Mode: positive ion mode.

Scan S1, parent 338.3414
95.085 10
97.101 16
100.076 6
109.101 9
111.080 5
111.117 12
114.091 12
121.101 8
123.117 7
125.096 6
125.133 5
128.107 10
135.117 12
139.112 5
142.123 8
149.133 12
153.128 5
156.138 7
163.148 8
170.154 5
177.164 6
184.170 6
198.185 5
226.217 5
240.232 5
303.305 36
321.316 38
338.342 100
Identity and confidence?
[M+H]+ of FA 22:1 amide, C22H43NO; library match, given at the level the spectrum supports. The chain is known only by its carbons and double bonds. Compound class: fatty acid amide. Eluted at 37.4 min.
Fragment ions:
97.101: C7H13+
109.101: C8H13+
111.117: C8H15+
114.091: C6H12NO+
121.101: C9H13+
123.117: C9H15+
125.133: C9H17+
128.107: C7H14NO+
135.117: C10H15+
139.112: C9H15O+
142.123: C8H16NO+
149.133: C11H17+
153.128: C10H17O+
156.138: C9H18NO+
163.148: C12H19+
170.154: C10H20NO+
177.164: C13H21+
184.170: C11H22NO+
198.185: C12H24NO+
226.217: C14H28NO+
240.232: C15H30NO+ (loss of C7H14)
303.305: C22H39+ (loss of H2O + NH3)
321.316: C22H41O+ (loss of NH3)
338.342: C22H44NO+ precursor

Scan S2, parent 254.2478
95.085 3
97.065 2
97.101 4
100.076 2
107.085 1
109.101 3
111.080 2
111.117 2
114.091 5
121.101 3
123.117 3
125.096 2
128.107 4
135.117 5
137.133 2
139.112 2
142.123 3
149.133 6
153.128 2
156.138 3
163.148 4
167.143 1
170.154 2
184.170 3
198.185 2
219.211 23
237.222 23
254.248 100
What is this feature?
Ion C16H32NO+, likely [M+H]+ of C16H31NO; structure open. Class: Fatty Acyls. Confidence 0.91. Eluted at 37.8 min.
Fragment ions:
95.085: C7H11+
97.065: C6H9O+
97.101: C7H13+
100.076: C5H10NO+
107.085: C8H11+
109.101: C8H13+
111.080: C7H11O+
111.117: C8H15+
114.091: C6H12NO+
121.101: C9H13+
123.117: C9H15+
125.096: C8H13O+
128.107: C7H14NO+
135.117: C10H15+
137.133: C10H17+
139.112: C9H15O+
142.123: C8H16NO+
153.128: C10H17O+
156.138: C9H18NO+ (loss of C7H14)
167.143: C11H19O+ (loss of C5H13N)
170.154: C10H20NO+ (loss of C6H12)
184.170: C11H22NO+ (loss of C5H10)
198.185: C12H24NO+ (loss of C4H8)
219.211: C16H27+ (loss of H2O + NH3)
237.222: C16H29O+ (loss of NH3)
254.248: C16H32NO+ precursor

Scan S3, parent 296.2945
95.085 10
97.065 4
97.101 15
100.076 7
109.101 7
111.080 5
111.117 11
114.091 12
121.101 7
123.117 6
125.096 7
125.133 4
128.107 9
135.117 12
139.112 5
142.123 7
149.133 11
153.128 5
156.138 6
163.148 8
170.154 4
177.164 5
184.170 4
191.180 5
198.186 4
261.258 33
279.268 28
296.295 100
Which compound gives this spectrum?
Ion formula C19H38NO+; adduct and structure open. Confidence 1.00. Eluted at 37.8 min.
Fragment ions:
95.085: C7H11+
97.065: C6H9O+
97.101: C7H13+
100.076: C5H10NO+
109.101: C8H13+
111.080: C7H11O+
111.117: C8H15+
114.091: C6H12NO+
121.101: C9H13+
123.117: C9H15+
125.096: C8H13O+
125.133: C9H17+
128.107: C7H14NO+
135.117: C10H15+
139.112: C9H15O+
142.123: C8H16NO+
149.133: C11H17+
153.128: C10H17O+
156.138: C9H18NO+
170.154: C10H20NO+
184.170: C11H22NO+
198.186: C12H24NO+ (loss of C7H14)
261.258: C19H33+ (loss of H2O + NH3)
279.268: C19H35O+ (loss of NH3)
296.295: C19H38NO+ precursor

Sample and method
Species: Homo sapiens
Mass spectrometer: LTQ Orbitrap Velos
Study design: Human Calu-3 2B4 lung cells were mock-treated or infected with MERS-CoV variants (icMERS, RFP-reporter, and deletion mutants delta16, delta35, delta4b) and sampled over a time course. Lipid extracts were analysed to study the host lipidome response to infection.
Run details: method: lipidomics, positive mode; material: Calu-3 2B4 cells; time: 12 hours; treatment: icMERS-CoV infection
Project: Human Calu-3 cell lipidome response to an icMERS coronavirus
